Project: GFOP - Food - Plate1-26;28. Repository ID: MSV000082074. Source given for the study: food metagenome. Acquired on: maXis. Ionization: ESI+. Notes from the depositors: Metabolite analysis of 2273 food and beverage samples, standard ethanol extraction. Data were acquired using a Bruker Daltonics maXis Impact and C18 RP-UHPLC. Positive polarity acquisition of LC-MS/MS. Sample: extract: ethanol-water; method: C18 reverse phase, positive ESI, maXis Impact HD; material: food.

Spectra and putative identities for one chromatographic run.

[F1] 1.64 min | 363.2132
84.0813(2.9%)|96.0463(2.9%)|108.0451(2.1%)|114.0921(5.0%) (C6H12NO+)|126.0567(2.2%)|126.0934(2.8%)|130.0868(2.0%)|144.1001(2.5%)|150.0919(56.2%) (C9H12NO+)|151.0974(5.6%)|
152.1077(22.7%) (C9H14NO+)|153.1112(4.3%)|159.0889(2.9%)|164.1073(3.4%)|168.1023(25.0%) (C9H14NO2+)|169.1051(2.2%)|182.1193(3.9%)|186.1128(100.0%) (C9H16NO3+)|187.1167(8.3%)|200.1281(11.7%) (C10H18NO3+)|
204.1230(11.6%) (C9H18NO4+)|210.1114(5.2%)|228.1254(3.3%)|231.1710(2.3%)|241.1550(5.1%) (C12H21N2O3+)|263.1752(4.7%) (C15H23N2O2+)|281.1842(2.7%)|309.1808(50.8%) (C16H25N2O4+)|310.1838(9.9%)|327.1938(3.1%)|
345.2061(2.8%)
What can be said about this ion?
Likely formula C16H30N2O7 ([M+H]+, ion C16H31N2O7+).

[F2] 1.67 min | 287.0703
70.0669(5.6%)|86.0063(7.1%) (C3H4NS+)|108.0459(8.4%)|113.0063(10.6%) (C5H5OS+)|116.0149(10.8%)|120.0493(4.5%)|125.0065(5.0%) (C6H5OS+)|126.0555(55.1%) (C6H8NO2+)|138.0584(13.0%)|139.0174(9.2%)|
140.0181(12.7%)|141.0011(100.0%) (C6H5O2S+)|142.1235(6.1%)|143.0028(7.1%)|143.0266(15.2%)|158.1177(5.6%)|166.0353(20.7%)|184.0439(19.3%) (C8H10NO2S+)|189.0323(12.8%) (C6H9N2O3S+)
What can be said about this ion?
Likely formula C11H14N2O5S ([M+H]+, ion C11H15N2O5S+).
Ranked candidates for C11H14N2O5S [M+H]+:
  O=C(O)CNC(=O)C1CSC(c2ccc(CO)o2)N1 (in silico), p=0.18
  other, p=0.82

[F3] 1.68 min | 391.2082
86.0985(7.5%)|116.0699(4.0%)|120.0807(5.1%) (C8H10N+)|128.1067(5.8%) (C7H14NO+)|132.1053(5.5%)|150.0907(16.2%)|154.0856(3.7%)|164.1062(9.8%)|182.1166(6.0%)|194.1194(4.6%)|
198.1097(12.2%)|210.1146(4.6%)|212.1295(17.1%) (C11H18NO3+)|216.1230(26.2%) (C10H18NO4+)|217.1241(4.6%)|229.1585(4.7%) (C16H21O+)|230.1382(100.0%) (C11H20NO4+)|231.1420(9.9%)|242.1079(4.0%)|248.1494(6.9%) (C11H22NO5+)|
258.1348(8.0%) (C12H20NO5+)|263.1681(3.6%)|276.1436(4.0%) (C12H22NO6+)|307.1652(24.7%) (C16H23N2O4+)|308.1718(7.9%) (C13H26NO7+)|309.1834(28.1%) (C16H25N2O4+)|310.1835(3.9%)|337.1765(5.0%) (C17H25N2O5+)|339.1874(8.5%)|355.1868(26.4%) (C17H27N2O6+)|
356.1895(7.4%)|357.1989(9.7%)|373.1956(4.8%)|391.2119(6.2%) (precursor)
Identity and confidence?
Likely formula C17H30N2O8 ([M+H]+, ion C17H31N2O8+). Class: Carboxylic acids and derivatives.
Ranked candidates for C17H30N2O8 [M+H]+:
  CC(C)CC(NCC(=O)C(O)C(O)C(O)CO)C(=O)N1CCCC1C(=O)O (in silico), p=0.12
  CCC(C)C(NCC(=O)C(O)C(O)C(O)CO)C(=O)N1CCCC1C(=O)O (in silico), p=0.04
  other, p=0.84

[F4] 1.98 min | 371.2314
84.0817(14.5%) (C5H10N+)|102.0620(4.9%)|110.0727(5.7%)|127.0418(5.1%)|129.1028(100.0%) (C6H13N2O+)|130.1088(8.6%)|139.0896(4.8%)|147.1134(11.5%) (C6H15N2O2+)|222.1257(14.6%) (C13H18O3+•)|223.1046(6.9%) (C6H15N4O5+)|
229.1567(5.8%)|240.1357(25.4%) (C11H18N3O3+)|258.1419(8.6%)|260.1987(5.5%)|371.2297(5.5%) (precursor)
What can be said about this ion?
The ion is C17H31N4O5+.

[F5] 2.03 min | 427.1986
111.0442(9.1%) (C6H7O2+)|119.0845(10.2%)|121.1002(7.7%)|135.0791(12.4%)|136.0771(8.8%)|139.0775(8.1%)|145.1016(13.9%) (C11H13+)|147.0766(6.4%)|149.0956(11.8%) (C10H13O+)|159.0811(14.3%) (C11H11O+)|
159.1164(16.7%) (C12H15+)|161.0970(8.5%) (C11H13O+)|173.0946(7.4%)|173.1335(10.7%) (C13H17+)|175.0746(23.6%)|175.1121(26.4%) (C12H15O+)|176.0825(7.6%)|183.1192(11.9%)|187.1125(25.3%) (C13H15O+)|189.0925(9.6%) (C12H13O2+)|
198.1058(7.4%)|199.1115(12.5%) (C14H15O+)|201.1279(25.2%) (C14H17O+)|203.1071(24.6%) (C13H15O2+)|211.1111(9.4%)|216.1252(9.0%)|217.1243(14.1%)|218.1261(7.4%)|219.1375(7.4%) (C14H19O2+)|229.1225(27.1%) (C15H17O2+)|
247.1344(38.0%) (C15H19O3+)|248.1411(10.1%) (C15H20O3+•)|251.1012(14.3%)|265.1446(100.0%) (C15H21O4+)|266.1493(11.8%)|343.1683(12.1%)
Identity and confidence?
The ion is C21H31O9+.

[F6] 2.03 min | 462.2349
85.0275(4.0%)|109.0661(7.0%) (C7H9O+)|111.0450(5.7%) (C6H7O2+)|119.0869(7.3%)|135.0824(12.4%)|137.0949(5.0%)|145.1026(4.9%)|147.0759(4.6%)|159.0804(12.6%) (C11H11O+)|161.0970(9.9%) (C11H13O+)|
165.0894(9.6%)|173.0967(4.6%) (C12H13O+)|175.0737(10.4%)|175.1127(4.1%) (C12H15O+)|176.1180(4.2%)|187.1138(12.0%)|189.0941(4.3%)|193.0871(6.6%) (C11H13O3+)|199.1097(6.7%)|201.1248(7.2%)|
203.1044(16.0%)|211.1123(10.1%) (C15H15O+)|217.1225(14.2%) (C14H17O2+)|229.1232(13.5%) (C15H17O2+)|230.1328(4.0%)|235.1362(4.4%)|247.1352(36.3%) (C18H17N+•)|248.1377(5.3%)|265.1433(100.0%) (C15H21O4+)|266.1479(12.4%)|
267.1529(6.1%)|339.1171(7.1%)|363.1089(3.8%)|449.1760(4.2%)
Best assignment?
The ion is C21H36NO10+. Class: Prenol lipids.

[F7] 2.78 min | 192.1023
106.0646(4.9%) (C7H8N+)|107.0738(13.5%) (C7H9N+•)|108.0809(14.6%) (C7H10N+)|120.0803(1.7%)|131.0718(1.8%)|132.0804(2.8%) (C9H10N+)|134.0601(31.8%) (C8H8NO+)|135.0459(1.2%)|135.0624(2.0%)|148.0771(2.6%)|
149.0831(28.2%) (C9H11NO+•)|150.0914(58.9%) (C9H12NO+)|151.0956(3.5%)|174.0924(5.3%) (C11H12NO+)|181.0728(6.9%)|192.1022(100.0%) (precursor)
Which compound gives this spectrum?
The ion is C11H14NO2+. Class: Pyridines and derivatives.

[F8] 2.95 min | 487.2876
72.0826(11.6%)|84.0457(19.1%)|86.0974(4.7%) (C5H12N+)|101.0718(22.3%) (C4H9N2O+)|128.0824(33.9%) (C5H10N3O+)|129.0664(74.3%) (C5H9N2O2+)|132.1009(10.8%)|146.0932(71.9%) (C5H12N3O2+)|147.0947(7.2%)|167.0820(9.6%) (C8H11N2O2+)|
182.1282(7.1%)|183.1124(21.3%)|195.0771(27.4%) (C9H11N2O3+)|200.1390(15.4%) (C9H18N3O2+)|211.1186(59.0%)|212.1043(26.4%) (C9H14N3O3+)|223.0708(15.1%)|229.1285(14.0%)|231.1703(19.0%) (C11H23N2O3+)|239.1147(100.0%) (C10H15N4O3+)|
240.0983(98.2%) (C10H14N3O4+)|241.1008(16.8%)|257.1245(68.4%) (C10H17N4O4+)|258.1287(8.7%)|293.1593(5.9%)|294.1456(17.1%) (C14H20N3O4+)|311.1740(18.6%)|338.1827(24.5%) (C15H24N5O4+)|339.1676(21.0%) (C15H23N4O5+)|340.1677(4.8%) (C19H22N3O3+)|
341.2196(10.2%) (C16H29N4O4+)|356.1935(19.4%) (C15H26N5O5+)|357.2000(6.3%)|452.2497(11.1%) (C21H34N5O6+)|469.2784(46.9%) (C21H37N6O6+)|470.2795(13.5%)
Annotation?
Likely formula C21H38N6O7 ([M+H]+, ion C21H39N6O7+).
Ranked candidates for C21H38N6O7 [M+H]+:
  CC(C)CC(NC(=O)C(NC(=O)C(CCC(N)=O)NC(=O)C(N)CCC(N)=O)C(C)C)C(=O)O (in silico), p=0.13
  CCC(C)C(NC(=O)C(NC(=O)C(CCC(N)=O)NC(=O)C(N)CCC(N)=O)C(C)C)C(=O)O (in silico), p=0.05
  other, p=0.82

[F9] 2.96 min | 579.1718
255.0656(100.0%) (C15H11O4+)|256.0686(15.5%)|257.0706(2.5%)|297.0745(6.2%)|417.1210(19.5%) (C21H21O9+)|418.1178(5.7%)|577.2808(2.1%)
Best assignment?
Likely formula C27H30O14 ([M+H]+, ion C27H31O14+).

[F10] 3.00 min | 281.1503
91.0547(5.2%) (C7H7+)|92.0505(12.9%) (C6H6N+)|108.0454(19.1%) (C6H6NO+)|110.0595(3.3%)|119.0500(5.5%) (C8H7O+)|120.0552(2.2%)|122.0717(5.3%)|123.0441(4.6%) (C7H7O2+)|124.0875(28.7%)|125.0718(2.3%)|
125.0875(2.6%)|136.0760(100.0%) (C8H10NO+)|137.0791(7.6%)|147.0433(2.2%)|151.0757(13.3%) (C9H11O2+)|156.0119(13.2%)|186.0335(6.6%)|193.0857(10.9%) (C11H13O3+)|204.0447(19.8%)|205.0462(2.2%)|
210.1138(8.2%) (C11H16NO3+)|213.1129(5.6%) (C11H17O4+)|279.0923(4.2%)
Identity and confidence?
Likely formula C14H20N2O4 ([M+H]+, ion C14H21N2O4+). Class: Carboxylic acids and derivatives.

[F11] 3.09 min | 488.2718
72.0834(4.2%)|84.0458(21.3%)|86.0985(4.8%)|102.0561(31.3%) (C4H8NO2+)|129.0661(96.0%) (C5H9N2O2+)|129.1035(3.2%)|130.0694(5.8%)|132.1025(11.8%) (C6H14NO2+)|147.0766(65.0%) (C5H11N2O3+)|148.0811(3.4%)|
167.0810(7.3%)|178.0464(5.7%) (C4H8N3O5+)|182.1284(4.5%) (C9H16N3O+)|183.1132(23.0%) (C9H15N2O2+)|184.1185(3.0%)|195.0761(12.6%) (C9H11N2O3+)|200.1397(9.7%) (C9H18N3O2+)|212.1035(23.3%) (C9H14N3O3+)|213.0882(6.5%) (C9H13N2O4+)|223.0714(15.3%) (C10H11N2O4+)|
224.0607(3.3%)|230.1141(17.2%) (C9H16N3O4+)|231.1701(24.6%) (C11H23N2O3+)|232.1731(4.6%)|240.0974(96.5%) (C10H14N3O4+)|241.0832(21.6%) (C10H13N2O5+)|258.1084(100.0%) (C10H16N3O5+)|259.1118(13.5%)|294.1453(15.2%) (C14H20N3O4+)|311.1716(12.0%)|
312.1569(4.0%)|322.1392(3.0%)|339.1674(11.7%) (C15H23N4O5+)|340.1568(4.2%)|341.2180(5.1%)|357.1730(6.8%)
Best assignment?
Likely formula C21H37N5O8 ([M+H]+, ion C21H38N5O8+).
Ranked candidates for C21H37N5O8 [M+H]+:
  CC(C)CC(NC(=O)C(NC(=O)C(CCC(N)=O)NC(=O)C(N)CCC(=O)O)C(C)C)C(=O)O (in silico), p=0.13
  CCC(C)C(NC(=O)C(NC(=O)C(CCC(N)=O)NC(=O)C(N)CCC(=O)O)C(C)C)C(=O)O (in silico), p=0.04
  other, p=0.83

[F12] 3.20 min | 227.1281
79.0556(15.7%)|81.0714(6.3%)|85.0659(8.5%) (C5H9O+)|91.0554(21.5%) (C7H7+)|93.0707(16.6%) (C7H9+)|95.0508(5.7%)|105.0443(6.7%)|105.0707(31.8%) (C8H9+)|107.0494(7.7%) (C7H7O+)|107.0856(34.7%) (C8H11+)|
109.0629(4.9%)|111.0452(7.6%) (C6H7O2+)|116.0637(4.7%)|117.0719(8.6%)|119.0876(11.9%)|121.0656(23.5%) (C8H9O+)|121.1022(20.7%) (C9H13+)|123.0455(6.5%)|129.0693(12.5%) (C10H9+)|130.0774(11.7%) (C10H10+•)|
131.0861(85.8%) (C10H11+)|135.0844(5.1%)|135.1161(7.8%)|137.0975(9.9%) (C9H13O+)|145.0636(6.3%)|145.1019(33.1%) (C11H13+)|146.1017(5.4%)|147.0812(12.7%) (C10H11O+)|149.0645(6.5%)|149.0970(100.0%) (C10H13O+)|
153.0573(7.9%)|163.1118(22.5%) (C11H15O+)|165.0893(4.8%)|167.1068(6.7%) (C10H15O2+)|191.1073(16.5%) (C12H15O2+)|209.1185(9.7%) (C12H17O3+)
Best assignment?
12-hydroxyjasmonic acid, C12H18O4, [M+H]+, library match (level 2). SMILES O=C(O)CC1CCC(=O)C1CC=CCCO Regioisomers cannot be ruled out by MS2. Compound class: Fatty Acyls.

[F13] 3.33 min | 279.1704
69.0709(7.0%) (C5H9+)|86.0977(100.0%)|87.1001(2.5%)|103.0533(3.5%)|107.0495(2.3%)|120.0810(64.5%) (C8H10N+)|121.0857(2.1%)|139.1113(2.1%)|149.0576(2.5%)|166.0868(16.4%) (C9H12NO2+)
Identity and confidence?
H-Leu-Phe-OH, C15H22N2O3, [M+H]+, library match (level 2). SMILES CC(C)CC(N)C(=O)NC(Cc1ccccc1)C(=O)O A positional isomer or stereoisomer could give the same spectrum. Class: Organic acids and derivatives / Carboxylic acids and derivatives.

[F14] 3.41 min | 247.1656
60.0483(6.8%)|86.0971(100.0%) (C5H12N+)|87.0982(3.9%)|110.0677(2.8%)|124.0770(6.0%) (C7H10NO+)|128.1090(7.7%)|152.0688(11.9%)|160.1337(54.0%) (C8H18NO2+)|173.1285(18.0%) (C8H17N2O2+)
What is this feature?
Likely formula C11H22N2O4 ([M+H]+, ion C11H23N2O4+).
Ranked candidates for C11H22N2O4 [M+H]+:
  CCOC(=O)C(NC(=O)C(N)CO)C(C)CC (in silico), p=0.19
  other, p=0.81

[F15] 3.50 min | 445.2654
70.0654(3.8%)|72.0825(27.7%)|84.0457(3.7%)|84.0831(3.6%)|86.0974(14.7%) (C5H12N+)|110.0703(3.7%)|120.0818(5.9%) (C8H10N+)|129.1022(6.2%) (C6H13N2O+)|132.1014(23.6%) (C6H14NO2+)|141.1030(12.6%) (C7H13N2O+)|
155.1168(3.8%)|164.1090(4.4%)|166.0866(7.5%) (C9H12NO2+)|169.0974(9.6%) (C8H13N2O2+)|171.1492(100.0%) (C9H19N2O+)|172.1516(15.6%)|177.0558(3.2%)|187.0751(3.1%)|187.1073(28.4%) (C8H15N2O3+)|199.0736(3.4%)|
199.1444(29.0%) (C10H19N2O2+)|200.1291(3.6%)|201.1243(34.5%) (C9H17N2O3+)|212.0910(13.9%) (C8H12N4O3+•)|213.1341(4.8%) (C9H17N4O2+)|215.1021(12.6%) (C9H15N2O4+)|229.1170(9.4%)|231.1440(6.1%)|247.1291(29.6%) (C10H19N2O5+)|248.1293(3.3%)|
255.0654(7.4%)|293.1228(3.3%)|314.1737(8.0%)|346.1965(6.0%) (C15H28N3O6+)|358.1823(7.6%)|359.1916(4.1%) (C15H27N4O6+)
Which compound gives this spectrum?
Likely formula C20H36N4O7 ([M+H]+, ion C20H37N4O7+).
Ranked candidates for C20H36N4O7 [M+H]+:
  CC(C)CC(NC(=O)C(CC(=O)O)NC(=O)C(NC(=O)C(N)C(C)C)C(C)C)C(=O)O (in silico), p=0.16
  CCC(C)C(NC(=O)C(CC(=O)O)NC(=O)C(NC(=O)C(N)C(C)C)C(C)C)C(=O)O (in silico), p=0.05
  other, p=0.79

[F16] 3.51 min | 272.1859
83.0862(10.1%) (C6H11+)|85.0298(100.0%)|86.0337(4.8%)|120.0826(2.7%)|129.0895(5.3%)|139.1100(2.0%)|144.1022(18.2%) (C7H14NO2+)|174.0249(4.5%)|213.1128(38.5%) (C11H17O4+)|214.1160(4.7%)|
255.0692(4.1%)|272.1865(41.8%) (precursor)
Annotation?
Level 3: CAR 7:1 | C14H25NO4 | [M+H]+. The chain is known only by its carbons and double bonds.

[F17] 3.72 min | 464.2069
76.0230(3.5%)|83.0509(3.3%)|84.0448(6.5%) (C4H6NO+)|110.0723(5.5%)|116.0164(9.8%) (C4H6NOS+)|120.0800(3.3%)|129.0988(4.3%)|130.0505(21.6%) (C5H8NO3+)|131.0466(5.5%)|139.1117(100.0%) (C9H15O+)|
140.1146(13.3%)|144.0101(9.0%)|162.0217(44.5%)|163.0273(4.3%)|164.0140(2.9%)|170.0273(3.5%)|173.1281(4.0%)|177.0336(28.1%)|179.0493(51.4%)|180.0499(7.0%)|
196.1139(8.7%)|197.1167(3.6%)|214.1265(6.5%)|215.0495(3.3%)|216.1364(3.0%)|231.0426(3.2%)|233.0593(22.1%)|234.0602(3.0%)|245.0576(6.4%)|291.0681(3.6%)|
299.1442(6.1%)|308.0900(14.9%)|309.0923(2.7%)|380.1411(3.6%)|389.1773(3.1%)|393.1700(2.8%)
What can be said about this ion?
C19H33N3O8S, [M+H]+: 4-hydroxynonenal glutathione or an isomer (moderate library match). CCCCCC(O)C(CC=O)SCC(NC(=O)CCC(N)C(=O)O)C(=O)NCC(=O)O. Compound class: Organic acids and derivatives > Carboxylic acids and derivatives.

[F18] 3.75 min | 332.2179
74.0616(11.4%)|84.0448(2.9%)|84.0816(2.3%)|86.0979(36.8%)|100.0764(8.9%) (C5H10NO+)|101.0714(17.8%) (C4H9N2O+)|127.0875(5.5%) (C6H11N2O+)|145.0976(100.0%) (C6H13N2O2+)|146.1002(7.3%)|149.0594(3.2%)|
157.1337(14.4%) (C8H17N2O+)|160.1333(96.5%) (C8H18NO2+)|161.1350(6.8%)|173.0918(10.9%) (C7H13N2O3+)|185.1261(2.6%)|231.1702(12.2%) (C11H23N2O3+)
Which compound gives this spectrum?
Likely formula C15H29N3O5 ([M+H]+, ion C15H30N3O5+). Class: Polypeptides.
Ranked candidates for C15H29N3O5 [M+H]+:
  CCOC(=O)C(CC(C)C)NC(=O)C(C)NC(=O)C(N)C(C)O (in silico), p=0.13
  other, p=0.87
